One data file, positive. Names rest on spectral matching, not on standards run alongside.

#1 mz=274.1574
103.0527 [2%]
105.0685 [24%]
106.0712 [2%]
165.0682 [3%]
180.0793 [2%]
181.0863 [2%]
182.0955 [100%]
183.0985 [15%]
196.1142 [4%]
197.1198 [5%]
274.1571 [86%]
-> C20H20N+; most likely C20H19N as [M+H]+. No structure assigned. It comes off at 6.6 min.
Annotated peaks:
  105.0685 C8H9+ (C12H11N lost)
  182.0955 C13H12N+ (C7H8 lost)
  274.1571 C20H20N+ precursor

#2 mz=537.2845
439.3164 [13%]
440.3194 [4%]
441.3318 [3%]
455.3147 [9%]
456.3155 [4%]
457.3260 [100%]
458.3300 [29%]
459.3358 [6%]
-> C27H46NaO7S+; most likely C27H46O7S as [M+Na]+. No structure assigned. It comes off at 5.3 min.
Annotated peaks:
  439.3164 C27H44NaO3+ (H2O4S lost)
  455.3147 C27H44NaO4+ (H2O3S lost)
  457.3260 C27H46NaO4+ (SO3 lost)

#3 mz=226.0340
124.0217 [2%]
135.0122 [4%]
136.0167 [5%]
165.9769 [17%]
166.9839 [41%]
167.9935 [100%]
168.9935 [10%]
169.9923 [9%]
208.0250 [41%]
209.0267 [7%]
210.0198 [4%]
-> C10H12NOS2+; most likely C10H11NOS2 as [M+H]+. No structure assigned. It comes off at 4.4 min.
Annotated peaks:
  165.9769 C7H4NS2+ (C3H8O lost)
  167.9935 C7H6NS2+ (C3H6O lost)
  208.0250 C10H10NS2+ (H2O lost)
Ranked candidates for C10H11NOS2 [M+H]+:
  1-(1,3-benzothiazol-2-ylsulfanyl)propan-2-ol, CC(O)CSc1nc2ccccc2s1: 0.50
  3-(1,3-benzothiazol-2-ylsulfanyl)propan-1-ol, OCCCSc1nc2ccccc2s1: 0.06
  none of these: 0.44

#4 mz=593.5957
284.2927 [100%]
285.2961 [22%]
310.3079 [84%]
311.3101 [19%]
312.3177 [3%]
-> Ion formula C38H77N2O2+; adduct and structure open. Likely class: Fatty Acyls. It comes off at 7.9 min.
Annotated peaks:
  284.2927 C18H38NO+
  310.3079 C20H40NO+

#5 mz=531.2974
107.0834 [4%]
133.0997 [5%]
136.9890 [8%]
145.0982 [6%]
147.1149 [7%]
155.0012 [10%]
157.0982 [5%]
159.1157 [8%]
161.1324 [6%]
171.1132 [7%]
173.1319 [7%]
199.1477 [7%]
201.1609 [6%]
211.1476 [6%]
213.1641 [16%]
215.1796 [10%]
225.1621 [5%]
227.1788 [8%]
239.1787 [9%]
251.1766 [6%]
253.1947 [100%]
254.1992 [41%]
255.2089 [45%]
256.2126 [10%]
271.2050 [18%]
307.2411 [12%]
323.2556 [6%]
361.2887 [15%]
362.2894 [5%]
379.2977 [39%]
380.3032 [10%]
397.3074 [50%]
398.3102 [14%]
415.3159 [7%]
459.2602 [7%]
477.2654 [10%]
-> Ion formula C27H47O8S+; adduct and structure open. Likely class: Steroids and steroid derivatives. It comes off at 4.7 min.
Annotated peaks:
  133.0997 C10H13+
  136.9890 C3H5O4S+
  155.0012 C3H7O5S+
  159.1157 C12H15+
  161.1324 C12H17+
  173.1319 C13H17+
  199.1477 C15H19+
  211.1476 C16H19+
  213.1641 C16H21+
  215.1796 C16H23+
  225.1621 C17H21+
  227.1788 C17H23+
  239.1787 C18H23+
  251.1766 C19H23+
  253.1947 C19H25+
  255.2089 C19H27+
  271.2050 C19H27O+
  323.2556 C20H35O3+
  361.2887 C24H41S+ (C3H6O8 lost)
  477.2654 C27H41O5S+ (3 H2O lost)

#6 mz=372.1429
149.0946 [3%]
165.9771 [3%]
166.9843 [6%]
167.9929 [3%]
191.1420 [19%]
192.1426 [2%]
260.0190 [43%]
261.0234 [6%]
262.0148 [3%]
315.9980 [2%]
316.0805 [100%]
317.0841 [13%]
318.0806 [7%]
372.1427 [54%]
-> C21H26NOS2+; most likely C21H25NOS2 as [M+H]+. No structure assigned. It comes off at 7.3 min.
Annotated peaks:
  191.1420 C13H19O+ (C8H7NS2 lost)
  260.0190 C13H10NOS2+ (C8H16 lost)
  316.0805 C17H18NOS2+ (C4H8 lost)
  372.1427 C21H26NOS2+ precursor
Ranked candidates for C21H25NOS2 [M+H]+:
  CC(C)(C)c1cc(Sc2nc3ccccc3s2)cc(C(C)(C)C)c1O (in silico): 0.19
  CC(C)(C)c1cc(Sc2nc3ccccc3s2)c(O)c(C(C)(C)C)c1 (in silico): 0.04
  none of these: 0.77

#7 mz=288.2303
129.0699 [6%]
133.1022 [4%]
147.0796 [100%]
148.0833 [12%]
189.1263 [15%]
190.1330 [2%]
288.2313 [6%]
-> Ion formula C19H30NO+; adduct and structure open. It comes off at 6.1 min.
Annotated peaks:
  129.0699 C10H9+ (C9H21NO lost)
  147.0796 C10H11O+ (C9H19N lost)
  189.1263 C13H17O+ (C6H13N lost)
  288.2313 C19H30NO+ precursor

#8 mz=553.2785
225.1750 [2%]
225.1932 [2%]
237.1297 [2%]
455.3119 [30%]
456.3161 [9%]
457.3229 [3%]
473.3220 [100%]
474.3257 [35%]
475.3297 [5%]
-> C27H46NaO8S+; most likely C27H46O8S as [M+Na]+. No structure assigned. It comes off at 4.8 min.
Annotated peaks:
  455.3119 C27H44NaO4+ (H2O4S lost)
  473.3220 C27H46NaO5+ (SO3 lost)

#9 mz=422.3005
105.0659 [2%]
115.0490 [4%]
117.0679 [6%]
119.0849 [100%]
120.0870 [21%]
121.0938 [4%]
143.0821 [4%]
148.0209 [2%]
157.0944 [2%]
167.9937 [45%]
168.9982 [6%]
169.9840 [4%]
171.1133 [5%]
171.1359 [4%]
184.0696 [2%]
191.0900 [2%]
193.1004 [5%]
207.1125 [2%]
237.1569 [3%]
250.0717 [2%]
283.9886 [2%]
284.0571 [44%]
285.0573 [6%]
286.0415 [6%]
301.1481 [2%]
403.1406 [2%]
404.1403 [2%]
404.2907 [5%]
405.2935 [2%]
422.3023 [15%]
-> No confident match or formula. It comes off at 7.4 min.

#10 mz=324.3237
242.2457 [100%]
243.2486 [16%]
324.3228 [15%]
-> C21H42NO+; most likely C21H41NO as [M+H]+. No structure assigned. It comes off at 7.8 min.
Annotated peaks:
  242.2457 C15H32NO+ (C6H10 lost)
  324.3228 C21H42NO+ precursor
Ranked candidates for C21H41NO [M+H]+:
  CCCCCCCCCCCCCCC(=O)NC1CCCCC1 (in silico): 0.23
  none of these: 0.77

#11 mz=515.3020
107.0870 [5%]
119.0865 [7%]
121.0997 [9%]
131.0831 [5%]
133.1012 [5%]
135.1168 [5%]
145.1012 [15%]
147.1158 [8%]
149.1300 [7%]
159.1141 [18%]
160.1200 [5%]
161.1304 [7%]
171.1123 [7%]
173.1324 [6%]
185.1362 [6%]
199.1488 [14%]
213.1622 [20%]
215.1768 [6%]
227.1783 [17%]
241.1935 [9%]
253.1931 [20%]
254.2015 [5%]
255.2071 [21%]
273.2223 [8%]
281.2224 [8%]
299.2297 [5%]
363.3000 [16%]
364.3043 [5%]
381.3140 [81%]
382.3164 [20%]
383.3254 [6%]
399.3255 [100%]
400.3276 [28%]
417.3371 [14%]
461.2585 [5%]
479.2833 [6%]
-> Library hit: CC(CCCC(C)(O)COS(=O)(=O)O)C1CCC2C3C(O)CC4CC(O)CCC4(C)C3CC(O)C12C; C27H48O8S; [M+H-H2O]+. It comes off at 4.8 min.
Annotated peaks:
  119.0865 C9H11+
  133.1012 C10H13+
  135.1168 C10H15+
  145.1012 C11H13+
  147.1158 C11H15+
  173.1324 C13H17+
  185.1362 C11H21S+
  199.1488 C15H19+
  213.1622 C16H21+
  227.1783 C17H23+
  241.1935 C18H25+
  253.1931 C19H25+
  399.3255 C24H47O2S+ (C3O5 lost)
  417.3371 C27H45O3+ (H2O4S lost)
  479.2833 C27H43O5S+ (2 H2O lost)

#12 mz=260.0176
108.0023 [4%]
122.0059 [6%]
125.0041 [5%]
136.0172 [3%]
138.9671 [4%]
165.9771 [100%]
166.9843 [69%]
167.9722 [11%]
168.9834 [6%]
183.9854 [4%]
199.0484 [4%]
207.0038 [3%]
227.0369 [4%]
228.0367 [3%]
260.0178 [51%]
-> C13H10NOS2+; most likely C13H9NOS2 as [M+H]+. No structure assigned. It comes off at 5.1 min.
Annotated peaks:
  122.0059 C6H4NS+ (C7H6OS lost)
  125.0041 C6H5OS+ (C7H5NS lost)
  165.9771 C7H4NS2+ (C6H6O lost)
  260.0178 C13H10NOS2+ precursor
Ranked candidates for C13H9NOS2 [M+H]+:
  4-(1,3-benzothiazol-2-ylsulfanyl)phenol, Oc1ccc(Sc2nc3ccccc3s2)cc1: 0.31
  2-(1,3-benzothiazol-2-ylsulfanyl)phenol, Oc1ccccc1Sc1nc2ccccc2s1: 0.05
  none of these: 0.64

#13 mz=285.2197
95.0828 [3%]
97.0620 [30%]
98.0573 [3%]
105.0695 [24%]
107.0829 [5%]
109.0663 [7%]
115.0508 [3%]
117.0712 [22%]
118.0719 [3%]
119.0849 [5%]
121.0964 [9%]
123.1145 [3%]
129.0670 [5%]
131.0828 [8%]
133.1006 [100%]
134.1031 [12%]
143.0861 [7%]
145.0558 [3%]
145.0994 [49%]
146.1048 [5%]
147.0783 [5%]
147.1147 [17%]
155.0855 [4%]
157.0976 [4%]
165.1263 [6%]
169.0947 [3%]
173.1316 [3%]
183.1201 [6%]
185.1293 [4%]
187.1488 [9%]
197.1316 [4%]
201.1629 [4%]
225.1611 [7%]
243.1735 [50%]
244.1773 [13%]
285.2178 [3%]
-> Ion formula C20H29O+; adduct and structure open. It comes off at 7.0 min.
Annotated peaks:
  105.0695 C8H9+ (C12H20O lost)
  117.0712 C9H9+ (C11H20O lost)
  119.0849 C9H11+ (C11H18O lost)
  133.1006 C10H13+ (C10H16O lost)
  143.0861 C11H11+ (C9H18O lost)
  145.0994 C11H13+ (C9H16O lost)
  165.1263 C11H17O+ (C9H12 lost)
  187.1488 C14H19+ (C6H10O lost)
  243.1735 C17H23O+ (C3H6 lost)
  285.2178 C20H29O+ precursor

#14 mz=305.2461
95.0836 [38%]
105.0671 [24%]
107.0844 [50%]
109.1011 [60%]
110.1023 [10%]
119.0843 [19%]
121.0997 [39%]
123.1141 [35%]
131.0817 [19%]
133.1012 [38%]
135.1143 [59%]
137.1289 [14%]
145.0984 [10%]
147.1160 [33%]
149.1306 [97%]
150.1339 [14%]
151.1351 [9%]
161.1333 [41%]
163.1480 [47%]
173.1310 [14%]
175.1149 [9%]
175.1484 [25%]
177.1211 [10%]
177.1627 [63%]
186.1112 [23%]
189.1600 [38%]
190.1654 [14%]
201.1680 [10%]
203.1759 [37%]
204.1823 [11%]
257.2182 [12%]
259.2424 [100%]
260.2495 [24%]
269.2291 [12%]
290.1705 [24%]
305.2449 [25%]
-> Ion formula C20H33O2+; adduct and structure open. It comes off at 7.2 min.
Annotated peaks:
  107.0844 C8H11+ (C12H22O2 lost)
  109.1011 C8H13+ (C12H20O2 lost)
  119.0843 C9H11+ (C11H22O2 lost)
  121.0997 C9H13+ (C11H20O2 lost)
  133.1012 C10H13+ (C10H20O2 lost)
  147.1160 C11H15+ (C9H18O2 lost)
  161.1333 C12H17+ (C8H16O2 lost)
  163.1480 C12H19+ (C8H14O2 lost)
  173.1310 C13H17+ (C7H16O2 lost)
  175.1484 C13H19+ (C7H14O2 lost)
  177.1627 C13H21+ (C7H12O2 lost)
  259.2424 C19H31+ (CH2O2 lost)
  305.2449 C20H33O2+ precursor

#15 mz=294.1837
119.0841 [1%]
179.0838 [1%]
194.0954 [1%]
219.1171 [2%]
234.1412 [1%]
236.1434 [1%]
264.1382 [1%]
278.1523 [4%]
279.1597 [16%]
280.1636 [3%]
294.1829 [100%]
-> Ion formula probably C20H24NO+. It comes off at 6.8 min.
Annotated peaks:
  119.0841 C9H11+ (C11H13NO lost)
  179.0838 C14H11+ (C6H13NO lost)
  194.0954 C14H12N+ (C6H12O lost)
  219.1171 C17H15+ (C3H9NO lost)
  236.1434 C17H18N+ (C3H6O lost)
  264.1382 C18H18NO+ (C2H6 lost)
  278.1523 C19H20NO+ (CH4 lost)
  294.1829 C20H24NO+ precursor

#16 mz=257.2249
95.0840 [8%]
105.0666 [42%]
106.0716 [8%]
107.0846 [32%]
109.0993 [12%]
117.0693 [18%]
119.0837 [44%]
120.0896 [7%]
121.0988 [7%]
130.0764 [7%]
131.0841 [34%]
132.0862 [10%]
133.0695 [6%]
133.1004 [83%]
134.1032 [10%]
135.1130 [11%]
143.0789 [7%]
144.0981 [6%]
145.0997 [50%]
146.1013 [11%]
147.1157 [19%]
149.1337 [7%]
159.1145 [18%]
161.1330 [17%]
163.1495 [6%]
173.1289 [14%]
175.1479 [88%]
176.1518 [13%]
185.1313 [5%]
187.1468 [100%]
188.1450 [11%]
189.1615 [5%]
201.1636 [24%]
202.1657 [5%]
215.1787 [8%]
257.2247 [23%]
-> Ion formula C19H29+; adduct and structure open. It comes off at 7.0 min.
Annotated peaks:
  95.0840 C7H11+ (C12H18 lost)
  107.0846 C8H11+ (C11H18 lost)
  117.0693 C9H9+ (C10H20 lost)
  131.0841 C10H11+ (C9H18 lost)
  133.1004 C10H13+ (C9H16 lost)
  145.0997 C11H13+ (C8H16 lost)
  147.1157 C11H15+ (C8H14 lost)
  149.1337 C11H17+ (C8H12 lost)
  161.1330 C12H17+ (C7H12 lost)
  175.1479 C13H19+ (C6H10 lost)
  185.1313 C14H17+ (C5H12 lost)
  187.1468 C14H19+ (C5H10 lost)
  201.1636 C15H21+ (C4H8 lost)
  215.1787 C16H23+ (C3H6 lost)
  257.2247 C19H29+ precursor

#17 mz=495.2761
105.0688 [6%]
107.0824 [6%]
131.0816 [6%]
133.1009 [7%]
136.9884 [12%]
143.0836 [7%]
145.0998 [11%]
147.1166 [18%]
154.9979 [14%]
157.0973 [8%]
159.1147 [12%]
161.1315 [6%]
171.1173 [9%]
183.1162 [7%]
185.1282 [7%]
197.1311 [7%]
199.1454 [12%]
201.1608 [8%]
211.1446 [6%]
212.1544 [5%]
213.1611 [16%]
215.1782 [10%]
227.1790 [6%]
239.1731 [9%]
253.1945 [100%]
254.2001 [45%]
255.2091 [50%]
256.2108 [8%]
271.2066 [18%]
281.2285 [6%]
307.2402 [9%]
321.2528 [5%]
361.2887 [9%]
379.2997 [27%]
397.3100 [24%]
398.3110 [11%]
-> Ion formula C27H43O6S+; adduct and structure open. It comes off at 4.7 min.
Annotated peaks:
  105.0688 C8H9+
  133.1009 C10H13+
  145.0998 C11H13+
  147.1166 C11H15+
  161.1315 C12H17+
  171.1173 C13H15+
  183.1162 C14H15+
  197.1311 C15H17+
  215.1782 C16H23+
  227.1790 C17H23+
  253.1945 C19H25+
  255.2091 C19H27+
  307.2402 C23H31+ (C4H12O6S lost)
  361.2887 C24H41S+ (C3H2O6 lost)
  379.2997 C24H43OS+ (C3O5 lost)
  397.3100 C27H41O2+ (H2O4S lost)

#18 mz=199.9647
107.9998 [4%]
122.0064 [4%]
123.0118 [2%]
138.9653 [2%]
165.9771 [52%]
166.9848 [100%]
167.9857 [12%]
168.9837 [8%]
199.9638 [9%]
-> C7H6NS3+; most likely C7H5NS3 as [M+H]+. No structure assigned. It comes off at 8.3 min.
Annotated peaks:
  122.0064 C6H4NS+ (CH2S2 lost)
  165.9771 C7H4NS2+ (H2S lost)
  199.9638 C7H6NS3+ precursor
Ranked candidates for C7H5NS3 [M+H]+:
  2-(disulfanyl)-1,3-benzothiazole, SSc1nc2ccccc2s1: 0.38
  none of these: 0.62

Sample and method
Source given for the study: animalia
Acquired on: maXis
Preparation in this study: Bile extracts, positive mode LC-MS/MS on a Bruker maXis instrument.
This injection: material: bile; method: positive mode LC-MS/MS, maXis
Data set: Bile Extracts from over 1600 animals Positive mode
Tags: Bile Acids, Animals, Bile Salts
